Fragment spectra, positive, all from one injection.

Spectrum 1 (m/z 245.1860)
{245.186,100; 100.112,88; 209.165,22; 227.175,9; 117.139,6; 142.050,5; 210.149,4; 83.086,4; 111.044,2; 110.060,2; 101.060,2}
Likely formula C12H24N2O3 ([M+H]+, ion C12H25N2O3+). RT = 117 s.
Chance of each structure for C12H24N2O3 [M+H]+: 6-(6-aminohexylamino)-6-oxohexanoic acid, NCCCCCCNC(=O)CCCCC(=O)O (in silico), p=22% | not listed, p=78%
Annotated peaks: m/z 83.086 C6H11+ (loss of C6H14N2O3) | m/z 100.112 C6H14N+ (loss of C6H11NO3) | m/z 117.139 C6H17N2+ (loss of C6H8O3) | m/z 209.165 C12H21N2O+ (loss of 2 H2O) | m/z 210.149 C12H20NO2+ (loss of H2O + NH3) | m/z 227.175 C12H23N2O2+ (loss of H2O) | m/z 245.186 precursor

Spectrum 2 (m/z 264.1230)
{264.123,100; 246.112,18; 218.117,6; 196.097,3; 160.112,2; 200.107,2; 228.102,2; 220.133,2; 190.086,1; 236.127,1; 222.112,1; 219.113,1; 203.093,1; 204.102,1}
The ion is C14H18NO4+. RT = 118 s.
Annotated peaks: m/z 160.112 C11H14N+ (loss of C3H4O4) | m/z 190.086 C11H12NO2+ (loss of C3H6O2) | m/z 196.097 C10H14NO3+ (loss of C4H4O) | m/z 200.107 C13H14NO+ (loss of CH2O2 + H2O) | m/z 204.102 C12H14NO2+ (loss of C2H4O2) | m/z 218.117 C13H16NO2+ (loss of CH2O2) | m/z 220.133 C13H18NO2+ (loss of CO2) | m/z 222.112 C12H16NO3+ (loss of C2H2O) | m/z 228.102 C14H14NO2+ (loss of 2 H2O) | m/z 246.112 C14H16NO3+ (loss of H2O) | m/z 264.123 precursor

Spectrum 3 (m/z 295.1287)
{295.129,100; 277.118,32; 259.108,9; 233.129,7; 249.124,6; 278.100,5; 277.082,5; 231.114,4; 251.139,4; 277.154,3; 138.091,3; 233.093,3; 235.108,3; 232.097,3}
The ion is C14H19N2O5+. RT = 119 s.
Annotated peaks: m/z 138.091 C8H12NO+ (loss of C6H7NO4) | m/z 232.097 C13H14NO3+ (loss of CH5NO2) | m/z 233.129 C13H17N2O2+ (loss of CH2O3) | m/z 235.108 C12H15N2O3+ (loss of C2H4O2) | m/z 249.124 C13H17N2O3+ (loss of CH2O2) | m/z 251.139 C13H19N2O3+ (loss of CO2) | m/z 259.108 C14H15N2O3+ (loss of 2 H2O) | m/z 277.118 C14H17N2O4+ (loss of H2O) | m/z 295.129 precursor

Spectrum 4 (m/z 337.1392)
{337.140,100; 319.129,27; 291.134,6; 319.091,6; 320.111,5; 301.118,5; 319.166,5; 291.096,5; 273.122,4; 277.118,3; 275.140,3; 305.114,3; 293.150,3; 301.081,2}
Likely formula C16H20N2O6 ([M+H]+, ion C16H21N2O6+). RT = 119 s.
Annotated peaks: m/z 273.122 C12H19NO6+• | m/z 275.140 C15H19N2O3+ (loss of CH2O3) | m/z 277.118 C14H17N2O4+ (loss of C2H4O2) | m/z 291.134 C15H19N2O4+ (loss of CH2O2) | m/z 293.150 C15H21N2O4+ (loss of CO2) | m/z 301.118 C16H17N2O4+ (loss of 2 H2O) | m/z 305.114 C15H17N2O5+ (loss of CH4O) | m/z 319.129 C16H19N2O5+ (loss of H2O) | m/z 337.140 precursor

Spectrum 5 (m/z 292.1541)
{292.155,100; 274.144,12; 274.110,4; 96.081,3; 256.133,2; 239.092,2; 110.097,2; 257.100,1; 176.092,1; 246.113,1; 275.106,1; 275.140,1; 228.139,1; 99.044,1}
Likely formula C16H21NO4 ([M+H]+, ion C16H22NO4+). RT = 120 s.
Chance of each structure for C16H21NO4 [M+H]+: O=C1CC2CC3C(=O)C4(O)N5CCCC13C4(C2)C(O)CC5, p=18% | O=C1C=C2C(O)(CCCN3CCC4=CCC(O)CC423)CO1, p=12% | not listed, p=70%
Annotated peaks: m/z 96.081 C6H10N+ (loss of C10H12O4) | m/z 99.044 C5H7O2+ (loss of C11H15NO2) | m/z 110.097 C7H12N+ (loss of C9H10O4) | m/z 176.092 C7H14NO4+ (loss of C9H8) | m/z 228.139 C15H18NO+ (loss of CH2O2 + H2O) | m/z 246.113 C14H16NO3+ (loss of C2H6O) | m/z 256.133 C16H18NO2+ (loss of 2 H2O) | m/z 274.144 C16H20NO3+ (loss of H2O) | m/z 292.155 precursor

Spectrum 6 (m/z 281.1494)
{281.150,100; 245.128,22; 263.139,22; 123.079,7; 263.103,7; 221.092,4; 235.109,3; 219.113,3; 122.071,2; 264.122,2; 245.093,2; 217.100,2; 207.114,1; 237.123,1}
The ion is C14H21N2O4+. RT = 120 s.
Annotated peaks: m/z 207.114 C11H15N2O2+ (loss of C3H6O2) | m/z 219.113 C12H15N2O2+ (loss of C2H6O2) | m/z 221.092 C11H13N2O3+ (loss of C3H8O) | m/z 235.109 C12H15N2O3+ (loss of C2H6O) | m/z 237.123 C12H17N2O3+ (loss of C2H4O) | m/z 245.128 C14H17N2O2+ (loss of 2 H2O) | m/z 263.139 C14H19N2O3+ (loss of H2O) | m/z 264.122 C14H18NO4+ (loss of NH3) | m/z 281.150 precursor

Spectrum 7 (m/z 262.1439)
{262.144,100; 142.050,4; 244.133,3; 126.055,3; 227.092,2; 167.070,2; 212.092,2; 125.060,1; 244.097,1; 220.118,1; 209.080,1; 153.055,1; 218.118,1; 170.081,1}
Ion formula probably C15H20NO3+. RT = 121 s.
Annotated peaks: m/z 125.060 C7H9O2+ (loss of C8H11NO) | m/z 126.055 C6H8NO2+ (loss of C9H12O) | m/z 142.050 C6H8NO3+ (loss of C9H12) | m/z 153.055 C8H9O3+ (loss of C7H11N) | m/z 167.070 C9H11O3+ (loss of C6H9N) | m/z 170.081 C8H12NO3+ (loss of C7H8) | m/z 218.118 C13H16NO2+ (loss of C2H4O) | m/z 244.133 C15H18NO2+ (loss of H2O) | m/z 262.144 precursor

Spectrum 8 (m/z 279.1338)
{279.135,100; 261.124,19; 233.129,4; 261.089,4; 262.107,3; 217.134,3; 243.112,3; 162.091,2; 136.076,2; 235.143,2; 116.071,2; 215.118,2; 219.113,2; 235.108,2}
The ion is C14H19N2O4+. RT = 122 s.
Annotated peaks: m/z 116.071 C5H10NO2+ (loss of C9H9NO2) | m/z 136.076 C8H10NO+ (loss of C6H9NO3) | m/z 162.091 C10H12NO+ (loss of C4H7NO3) | m/z 215.118 C13H15N2O+ (loss of CH2O2 + H2O) | m/z 217.134 C13H17N2O+ (loss of CH2O3) | m/z 219.113 C12H15N2O2+ (loss of C2H4O2) | m/z 233.129 C13H17N2O2+ (loss of CH2O2) | m/z 235.108 C12H15N2O3+ (loss of C2H4O) | m/z 235.143 C13H19N2O2+ (loss of CO2) | m/z 243.112 C14H15N2O2+ (loss of 2 H2O) | m/z 261.124 C14H17N2O3+ (loss of H2O) | m/z 262.107 C14H16NO4+ (loss of NH3) | m/z 279.135 precursor

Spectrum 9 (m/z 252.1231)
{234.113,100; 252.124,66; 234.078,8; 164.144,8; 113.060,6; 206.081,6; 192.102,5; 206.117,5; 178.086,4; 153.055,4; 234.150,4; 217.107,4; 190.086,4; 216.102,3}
Likely formula C13H17NO4 ([M+H]+, ion C13H18NO4+). RT = 122 s.
Annotated peaks: m/z 113.060 C6H9O2+ (loss of C7H9NO2) | m/z 164.144 C11H18N+ (loss of C2O4) | m/z 178.086 C10H12NO2+ (loss of C3H6O2) | m/z 192.102 C11H14NO2+ (loss of C2H4O2) | m/z 206.081 C11H12NO3+ (loss of C2H6O) | m/z 206.117 C12H16NO2+ (loss of CH2O2) | m/z 234.113 C13H16NO3+ (loss of H2O) | m/z 252.124 precursor

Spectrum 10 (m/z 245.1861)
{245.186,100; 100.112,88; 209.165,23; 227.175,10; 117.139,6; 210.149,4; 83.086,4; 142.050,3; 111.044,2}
Likely formula C12H24N2O3 ([M+H]+, ion C12H25N2O3+). RT = 123 s.
Chance of each structure for C12H24N2O3 [M+H]+: 6-(6-aminohexylamino)-6-oxohexanoic acid, NCCCCCCNC(=O)CCCCC(=O)O (in silico), p=22% | not listed, p=78%
Annotated peaks: m/z 83.086 C6H11+ (loss of C6H14N2O3) | m/z 100.112 C6H14N+ (loss of C6H11NO3) | m/z 117.139 C6H17N2+ (loss of C6H8O3) | m/z 209.165 C12H21N2O+ (loss of 2 H2O) | m/z 210.149 C12H20NO2+ (loss of H2O + NH3) | m/z 227.175 C12H23N2O2+ (loss of H2O) | m/z 245.186 precursor

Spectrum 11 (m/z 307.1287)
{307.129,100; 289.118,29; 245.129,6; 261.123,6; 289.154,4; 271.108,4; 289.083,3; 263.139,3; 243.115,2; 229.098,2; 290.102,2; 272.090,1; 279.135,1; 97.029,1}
The ion is C15H19N2O5+. RT = 123 s.
Annotated peaks: m/z 97.029 C5H5O2+ | m/z 245.129 C14H17N2O2+ (loss of CH2O3) | m/z 261.123 C14H17N2O3+ (loss of CH2O2) | m/z 263.139 C14H19N2O3+ (loss of CO2) | m/z 271.108 C15H15N2O3+ (loss of 2 H2O) | m/z 279.135 C14H19N2O4+ (loss of CO) | m/z 289.118 C15H17N2O4+ (loss of H2O) | m/z 290.102 C15H16NO5+ (loss of NH3) | m/z 307.129 precursor

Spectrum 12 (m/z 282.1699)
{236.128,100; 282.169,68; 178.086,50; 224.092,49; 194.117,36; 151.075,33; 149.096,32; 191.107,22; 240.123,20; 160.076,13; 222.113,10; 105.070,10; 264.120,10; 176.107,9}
The ion is C15H24NO4+. RT = 124 s.
Annotated peaks: m/z 105.070 C8H9+ (loss of C7H15NO4) | m/z 149.096 C10H13O+ (loss of C5H11NO3) | m/z 151.075 C9H11O2+ (loss of C6H13NO2) | m/z 176.107 C11H14NO+ (loss of C4H10O3) | m/z 178.086 C10H12NO2+ (loss of C5H12O2) | m/z 191.107 C12H15O2+ (loss of C3H9NO2) | m/z 194.117 C11H16NO2+ (loss of C4H8O2) | m/z 222.113 C12H16NO3+ (loss of C3H8O) | m/z 224.092 C11H14NO4+ (loss of C4H10) | m/z 236.128 C13H18NO3+ (loss of C2H6O) | m/z 240.123 C12H18NO4+ (loss of C3H6) | m/z 282.169 precursor

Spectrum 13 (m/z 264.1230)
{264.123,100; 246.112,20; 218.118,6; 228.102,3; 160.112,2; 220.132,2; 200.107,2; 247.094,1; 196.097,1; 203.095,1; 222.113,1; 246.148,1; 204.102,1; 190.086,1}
The ion is C14H18NO4+. RT = 124 s.
Annotated peaks: m/z 160.112 C11H14N+ (loss of C3H4O4) | m/z 190.086 C11H12NO2+ (loss of C3H6O2) | m/z 196.097 C10H14NO3+ (loss of C4H4O) | m/z 200.107 C13H14NO+ (loss of CH2O2 + H2O) | m/z 204.102 C12H14NO2+ (loss of C2H4O2) | m/z 218.118 C13H16NO2+ (loss of CH2O2) | m/z 222.113 C12H16NO3+ (loss of C2H2O) | m/z 228.102 C14H14NO2+ (loss of 2 H2O) | m/z 246.112 C14H16NO3+ (loss of H2O) | m/z 264.123 precursor

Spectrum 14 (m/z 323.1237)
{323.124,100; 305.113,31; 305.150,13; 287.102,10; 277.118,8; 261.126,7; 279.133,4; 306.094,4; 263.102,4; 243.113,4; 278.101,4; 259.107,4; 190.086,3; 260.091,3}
The ion is C15H19N2O6+. RT = 124 s.
Annotated peaks: m/z 190.086 C11H12NO2+ (loss of C4H7NO4) | m/z 243.113 C14H15N2O2+ (loss of CH4O4) | m/z 259.107 C14H15N2O3+ (loss of CH2O2 + H2O) | m/z 260.091 C14H14NO4+ (loss of CH5NO2) | m/z 263.102 C13H15N2O4+ (loss of C2H4O2) | m/z 277.118 C14H17N2O4+ (loss of CH2O2) | m/z 278.101 C14H16NO5+ (loss of CH3NO) | m/z 287.102 C15H15N2O4+ (loss of 2 H2O) | m/z 305.113 C15H17N2O5+ (loss of H2O) | m/z 323.124 precursor

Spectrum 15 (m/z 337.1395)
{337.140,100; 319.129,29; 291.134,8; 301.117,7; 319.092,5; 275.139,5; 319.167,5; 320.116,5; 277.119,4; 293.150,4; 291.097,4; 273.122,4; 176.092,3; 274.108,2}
The ion is C16H21N2O6+. RT = 125 s.
Annotated peaks: m/z 176.092 C7H14NO4+ (loss of C9H7NO2) | m/z 273.122 C15H17N2O3+ (loss of CH2O2 + H2O) | m/z 274.108 C15H16NO4+ (loss of CH5NO2) | m/z 275.139 C15H19N2O3+ (loss of CH2O3) | m/z 277.119 C14H17N2O4+ (loss of C2H4O2) | m/z 291.097 C14H15N2O5+ (loss of C2H6O) | m/z 291.134 C15H19N2O4+ (loss of CH2O2) | m/z 293.150 C15H21N2O4+ (loss of CO2) | m/z 301.117 C16H17N2O4+ (loss of 2 H2O) | m/z 319.129 C16H19N2O5+ (loss of H2O) | m/z 337.140 precursor

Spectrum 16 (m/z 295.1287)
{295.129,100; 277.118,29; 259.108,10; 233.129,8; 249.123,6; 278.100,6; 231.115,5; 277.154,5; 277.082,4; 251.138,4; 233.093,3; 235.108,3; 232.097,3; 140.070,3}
The ion is C14H19N2O5+. RT = 125 s.
Annotated peaks: m/z 140.070 C7H10NO2+ (loss of C7H9NO3) | m/z 232.097 C13H14NO3+ (loss of CH5NO2) | m/z 233.129 C13H17N2O2+ (loss of CH2O3) | m/z 235.108 C12H15N2O3+ (loss of C2H4O2) | m/z 249.123 C13H17N2O3+ (loss of CH2O2) | m/z 259.108 C14H15N2O3+ (loss of 2 H2O) | m/z 277.118 C14H17N2O4+ (loss of H2O) | m/z 295.129 precursor

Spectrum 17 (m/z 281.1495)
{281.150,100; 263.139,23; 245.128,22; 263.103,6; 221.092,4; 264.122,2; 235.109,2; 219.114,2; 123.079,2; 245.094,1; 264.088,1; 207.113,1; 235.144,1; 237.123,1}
The ion is C14H21N2O4+. RT = 126 s.
Chance of each structure for C14H20N2O4 [M+H]+: NCCCC(NC(Cc1ccccc1)C(=O)O)C(=O)O, p=16% | 2,5-bis(propylamino)terephthalic acid, CCCNc1cc(C(=O)O)c(NCCC)cc1C(=O)O, p=9% | not listed, p=75%
Annotated peaks: m/z 207.113 C11H15N2O2+ (loss of C3H6O2) | m/z 221.092 C11H13N2O3+ (loss of C3H8O) | m/z 235.144 C13H19N2O2+ (loss of CH2O2) | m/z 237.123 C12H17N2O3+ (loss of C2H4O) | m/z 245.128 C14H17N2O2+ (loss of 2 H2O) | m/z 263.139 C14H19N2O3+ (loss of H2O) | m/z 264.122 C14H18NO4+ (loss of NH3) | m/z 281.150 precursor

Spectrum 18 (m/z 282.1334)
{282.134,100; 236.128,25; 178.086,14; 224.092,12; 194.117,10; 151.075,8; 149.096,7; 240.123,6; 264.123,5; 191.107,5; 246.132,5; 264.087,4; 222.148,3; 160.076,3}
Likely formula C14H19NO5 ([M+H]+, ion C14H20NO5+). RT = 128 s.
Chance of each structure for C14H19NO5 [M+H]+: CC(=O)C=CC=C(C)C1CNC(C(=O)O)C1CC(=O)O (in silico), p=22% | not listed, p=78%
Annotated peaks: m/z 149.096 C10H13O+ (loss of C4H7NO4) | m/z 151.075 C9H11O2+ (loss of C5H9NO3) | m/z 160.076 C10H10NO+ (loss of C4H10O4) | m/z 178.086 C10H12NO2+ (loss of C4H8O3) | m/z 191.107 C12H15O2+ (loss of C2H5NO3) | m/z 194.117 C11H16NO2+ (loss of C3H4O3) | m/z 224.092 C11H14NO4+ (loss of C3H6O) | m/z 236.128 C13H18NO3+ (loss of CH2O2) | m/z 240.123 C12H18NO4+ (loss of C2H2O) | m/z 264.123 C14H18NO4+ (loss of H2O) | m/z 282.134 precursor

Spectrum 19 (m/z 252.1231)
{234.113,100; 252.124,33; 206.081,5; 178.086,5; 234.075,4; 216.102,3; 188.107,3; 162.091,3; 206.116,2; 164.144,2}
Likely formula C13H17NO4 ([M+H]+, ion C13H18NO4+). RT = 128 s.
Annotated peaks: m/z 178.086 C10H12NO2+ (loss of C3H6O2) | m/z 206.081 C11H12NO3+ (loss of C2H6O) | m/z 234.113 C13H16NO3+ (loss of H2O) | m/z 252.124 precursor

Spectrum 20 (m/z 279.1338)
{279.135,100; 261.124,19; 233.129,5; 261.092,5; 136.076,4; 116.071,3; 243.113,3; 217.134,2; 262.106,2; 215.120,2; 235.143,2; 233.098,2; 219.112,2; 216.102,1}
The ion is C14H19N2O4+. RT = 128 s.
Annotated peaks: m/z 116.071 C5H10NO2+ (loss of C9H9NO2) | m/z 136.076 C8H10NO+ (loss of C6H9NO3) | m/z 216.102 C13H14NO2+ (loss of CH5NO2) | m/z 217.134 C13H17N2O+ (loss of CH2O3) | m/z 219.112 C12H15N2O2+ (loss of C2H4O2) | m/z 233.129 C13H17N2O2+ (loss of CH2O2) | m/z 235.143 C13H19N2O2+ (loss of CO2) | m/z 243.113 C14H15N2O2+ (loss of 2 H2O) | m/z 261.124 C14H17N2O3+ (loss of H2O) | m/z 279.135 precursor

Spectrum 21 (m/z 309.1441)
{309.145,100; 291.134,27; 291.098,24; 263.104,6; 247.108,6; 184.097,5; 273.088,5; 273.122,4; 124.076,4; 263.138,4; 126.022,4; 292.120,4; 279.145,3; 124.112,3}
The ion is C15H21N2O5+. RT = 129 s.
Annotated peaks: m/z 124.076 C7H10NO+ (loss of C8H11NO4) | m/z 124.112 C8H14N+ (loss of C7H7NO5) | m/z 184.097 C9H14NO3+ (loss of C6H7NO2) | m/z 247.108 C13H15N2O3+ (loss of C2H6O2) | m/z 263.138 C14H19N2O3+ (loss of CH2O2) | m/z 291.134 C15H19N2O4+ (loss of H2O) | m/z 309.145 precursor

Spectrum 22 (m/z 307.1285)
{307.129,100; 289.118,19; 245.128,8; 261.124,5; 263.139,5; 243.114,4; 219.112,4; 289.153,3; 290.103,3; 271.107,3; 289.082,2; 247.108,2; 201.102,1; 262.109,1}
The ion is C15H19N2O5+. RT = 129 s.
Annotated peaks: m/z 201.102 C12H13N2O+ (loss of C3H6O4) | m/z 219.112 C12H15N2O2+ (loss of C3H4O3) | m/z 245.128 C14H17N2O2+ (loss of CH2O3) | m/z 247.108 C13H15N2O3+ (loss of C2H4O2) | m/z 261.124 C14H17N2O3+ (loss of CH2O2) | m/z 263.139 C14H19N2O3+ (loss of CO2) | m/z 271.107 C15H15N2O3+ (loss of 2 H2O) | m/z 289.118 C15H17N2O4+ (loss of H2O) | m/z 290.103 C15H16NO5+ (loss of NH3) | m/z 307.129 precursor

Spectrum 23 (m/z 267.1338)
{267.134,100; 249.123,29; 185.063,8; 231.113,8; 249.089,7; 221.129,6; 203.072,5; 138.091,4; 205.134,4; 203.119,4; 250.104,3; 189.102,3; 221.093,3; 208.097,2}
The ion is C13H19N2O4+. RT = 130 s.
Annotated peaks: m/z 138.091 C8H12NO+ (loss of C5H7NO3) | m/z 189.102 C11H13N2O+ (loss of C2H6O3) | m/z 205.134 C12H17N2O+ (loss of CH2O3) | m/z 208.097 C11H14NO3+ (loss of C2H5NO) | m/z 221.093 C11H13N2O3+ (loss of C2H6O) | m/z 221.129 C12H17N2O2+ (loss of CH2O2) | m/z 231.113 C13H15N2O2+ (loss of 2 H2O) | m/z 249.123 C13H17N2O3+ (loss of H2O) | m/z 267.134 precursor

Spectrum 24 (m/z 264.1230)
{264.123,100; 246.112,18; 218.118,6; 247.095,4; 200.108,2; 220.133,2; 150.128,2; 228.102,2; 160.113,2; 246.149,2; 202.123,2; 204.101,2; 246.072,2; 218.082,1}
The ion is C14H18NO4+. RT = 130 s.
Annotated peaks: m/z 150.128 C10H16N+ (loss of C4H2O4) | m/z 160.113 C11H14N+ (loss of C3H4O4) | m/z 200.108 C13H14NO+ (loss of CH2O2 + H2O) | m/z 202.123 C13H16NO+ (loss of CH2O3) | m/z 204.101 C12H14NO2+ (loss of C2H4O2) | m/z 218.082 C12H12NO3+ (loss of C2H6O) | m/z 218.118 C13H16NO2+ (loss of CH2O2) | m/z 220.133 C13H18NO2+ (loss of CO2) | m/z 228.102 C14H14NO2+ (loss of 2 H2O) | m/z 246.112 C14H16NO3+ (loss of H2O) | m/z 264.123 precursor

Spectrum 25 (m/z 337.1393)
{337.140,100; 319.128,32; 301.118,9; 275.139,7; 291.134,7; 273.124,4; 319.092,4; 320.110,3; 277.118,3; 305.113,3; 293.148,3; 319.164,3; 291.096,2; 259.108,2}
Ion formula probably C16H21N2O6+. RT = 131 s.
Annotated peaks: m/z 259.108 C14H15N2O3+ (loss of C2H6O3) | m/z 273.124 C15H17N2O3+ (loss of CH2O2 + H2O) | m/z 275.139 C15H19N2O3+ (loss of CH2O3) | m/z 277.118 C14H17N2O4+ (loss of C2H4O2) | m/z 291.134 C15H19N2O4+ (loss of CH2O2) | m/z 301.118 C16H17N2O4+ (loss of 2 H2O) | m/z 305.113 C15H17N2O5+ (loss of CH4O) | m/z 319.128 C16H19N2O5+ (loss of H2O) | m/z 337.140 precursor

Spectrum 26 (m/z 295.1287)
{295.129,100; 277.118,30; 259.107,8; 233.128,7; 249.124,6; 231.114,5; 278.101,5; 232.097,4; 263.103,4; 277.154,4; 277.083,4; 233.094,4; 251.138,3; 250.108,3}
The ion is C14H19N2O5+. RT = 132 s.
Annotated peaks: m/z 232.097 C13H14NO3+ (loss of CH5NO2) | m/z 233.128 C13H17N2O2+ (loss of CH2O3) | m/z 249.124 C13H17N2O3+ (loss of CH2O2) | m/z 250.108 C13H16NO4+ (loss of CH3NO) | m/z 259.107 C14H15N2O3+ (loss of 2 H2O) | m/z 263.103 C13H15N2O4+ (loss of CH4O) | m/z 277.118 C14H17N2O4+ (loss of H2O) | m/z 295.129 precursor

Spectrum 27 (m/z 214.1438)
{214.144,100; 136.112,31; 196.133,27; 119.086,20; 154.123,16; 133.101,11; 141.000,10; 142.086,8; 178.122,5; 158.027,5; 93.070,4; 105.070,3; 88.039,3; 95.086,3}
The ion is C11H20NO3+. RT = 132 s.
Annotated peaks: m/z 88.039 C3H6NO2+ (loss of C8H14O) | m/z 93.070 C7H9+ (loss of C4H11NO3) | m/z 95.086 C7H11+ (loss of C4H9NO3) | m/z 105.070 C8H9+ (loss of C3H11NO3) | m/z 119.086 C9H11+ (loss of C2H9NO3) | m/z 136.112 C9H14N+ (loss of C2H6O3) | m/z 142.086 C7H12NO2+ (loss of C4H8O) | m/z 154.123 C9H16NO+ (loss of C2H4O2) | m/z 178.122 C11H16NO+ (loss of 2 H2O) | m/z 196.133 C11H18NO2+ (loss of H2O) | m/z 214.144 precursor

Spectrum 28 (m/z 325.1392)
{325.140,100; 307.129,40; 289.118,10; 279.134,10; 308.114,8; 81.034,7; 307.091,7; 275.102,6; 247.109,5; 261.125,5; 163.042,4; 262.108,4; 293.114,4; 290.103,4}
Likely formula C15H20N2O6 ([M+H]+, ion C15H21N2O6+). RT = 132 s.
Annotated peaks: m/z 81.034 C5H5O+ | m/z 262.108 C14H16NO4+ (loss of CH5NO2) | m/z 275.102 C14H15N2O4+ (loss of CH6O2) | m/z 279.134 C14H19N2O4+ (loss of CH2O2) | m/z 289.118 C15H17N2O4+ (loss of 2 H2O) | m/z 290.103 C15H16NO5+ (loss of H2O + NH3) | m/z 293.114 C14H17N2O5+ (loss of CH4O) | m/z 307.129 C15H19N2O5+ (loss of H2O) | m/z 325.140 precursor

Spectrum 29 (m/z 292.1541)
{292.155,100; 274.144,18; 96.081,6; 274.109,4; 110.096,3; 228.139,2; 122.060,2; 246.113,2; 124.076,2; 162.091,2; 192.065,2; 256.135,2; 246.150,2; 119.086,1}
Likely formula C16H21NO4 ([M+H]+, ion C16H22NO4+). RT = 133 s.
Annotated peaks: m/z 96.081 C6H10N+ (loss of C10H12O4) | m/z 110.096 C7H12N+ (loss of C9H10O4) | m/z 119.086 C9H11+ (loss of C7H11NO4) | m/z 122.060 C7H8NO+ (loss of C9H14O3) | m/z 124.076 C7H10NO+ (loss of C9H12O3) | m/z 162.091 C10H12NO+ (loss of C6H10O3) | m/z 192.065 C10H10NO3+ (loss of C6H12O) | m/z 228.139 C15H18NO+ (loss of CH2O2 + H2O) | m/z 246.113 C14H16NO3+ (loss of C2H6O) | m/z 246.150 C15H20NO2+ (loss of CH2O2) | m/z 274.144 C16H20NO3+ (loss of H2O) | m/z 292.155 precursor

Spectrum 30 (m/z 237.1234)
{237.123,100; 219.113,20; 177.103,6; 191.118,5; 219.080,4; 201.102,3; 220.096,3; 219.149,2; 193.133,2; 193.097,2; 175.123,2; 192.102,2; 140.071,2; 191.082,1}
The ion is C12H17N2O3+. RT = 133 s.
Annotated peaks: m/z 140.071 C7H10NO2+ (loss of C5H7NO) | m/z 175.123 C11H15N2+ (loss of CH2O3) | m/z 177.103 C10H13N2O+ (loss of C2H4O2) | m/z 191.082 C10H11N2O2+ (loss of C2H6O) | m/z 191.118 C11H15N2O+ (loss of CH2O2) | m/z 192.102 C11H14NO2+ (loss of CH3NO) | m/z 193.097 C10H13N2O2+ (loss of C2H4O) | m/z 193.133 C11H17N2O+ (loss of CO2) | m/z 201.102 C12H13N2O+ (loss of 2 H2O) | m/z 219.113 C12H15N2O2+ (loss of H2O) | m/z 220.096 C12H14NO3+ (loss of NH3) | m/z 237.123 precursor

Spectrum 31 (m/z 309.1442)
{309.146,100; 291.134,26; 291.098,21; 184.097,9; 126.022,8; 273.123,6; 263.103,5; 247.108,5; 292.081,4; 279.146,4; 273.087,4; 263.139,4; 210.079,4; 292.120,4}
The ion is C15H21N2O5+. RT = 135 s.
Annotated peaks: m/z 184.097 C9H14NO3+ (loss of C6H7NO2) | m/z 210.079 C13H10N2O+• | m/z 247.108 C13H15N2O3+ (loss of C2H6O2) | m/z 263.103 C13H15N2O4+ (loss of C2H6O) | m/z 263.139 C14H19N2O3+ (loss of CH2O2) | m/z 273.123 C15H17N2O3+ (loss of 2 H2O) | m/z 291.134 C15H19N2O4+ (loss of H2O) | m/z 309.146 precursor

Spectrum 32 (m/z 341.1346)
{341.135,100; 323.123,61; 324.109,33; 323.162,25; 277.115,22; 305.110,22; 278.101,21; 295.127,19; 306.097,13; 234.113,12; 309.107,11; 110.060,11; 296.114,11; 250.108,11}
The ion is C15H21N2O7+. RT = 136 s.
Annotated peaks: m/z 110.060 C6H8NO+ | m/z 234.113 C13H16NO3+ (loss of C2H5NO4) | m/z 250.108 C13H16NO4+ (loss of C2H5NO3) | m/z 278.101 C14H16NO5+ (loss of CH5NO2) | m/z 296.114 C14H18NO6+ (loss of CH3NO) | m/z 306.097 C15H16NO6+ (loss of H2O + NH3) | m/z 309.107 C14H17N2O6+ (loss of CH4O) | m/z 323.123 C15H19N2O6+ (loss of H2O) | m/z 324.109 C15H18NO7+ (loss of NH3) | m/z 341.135 precursor

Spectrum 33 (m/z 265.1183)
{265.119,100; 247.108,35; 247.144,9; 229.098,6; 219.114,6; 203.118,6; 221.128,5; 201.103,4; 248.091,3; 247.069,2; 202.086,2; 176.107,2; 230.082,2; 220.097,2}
The ion is C13H17N2O4+. RT = 136 s.
Annotated peaks: m/z 176.107 C11H14NO+ (loss of C2H3NO3) | m/z 201.103 C12H13N2O+ (loss of CH2O2 + H2O) | m/z 202.086 C12H12NO2+ (loss of CH5NO2) | m/z 203.118 C12H15N2O+ (loss of CH2O3) | m/z 219.114 C12H15N2O2+ (loss of CH2O2) | m/z 220.097 C12H14NO3+ (loss of CH3NO) | m/z 221.128 C12H17N2O2+ (loss of CO2) | m/z 229.098 C13H13N2O2+ (loss of 2 H2O) | m/z 230.082 C13H12NO3+ (loss of H2O + NH3) | m/z 247.108 C13H15N2O3+ (loss of H2O) | m/z 248.091 C13H14NO4+ (loss of NH3) | m/z 265.119 precursor

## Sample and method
Source given for the study: environmental samples
Acquired on: Q Exactive
Preparation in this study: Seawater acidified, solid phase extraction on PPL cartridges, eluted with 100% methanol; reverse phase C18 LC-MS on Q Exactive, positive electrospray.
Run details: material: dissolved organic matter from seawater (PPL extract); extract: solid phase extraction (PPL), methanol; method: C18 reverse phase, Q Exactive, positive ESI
Project: Lab ETNP 2017 and 2018
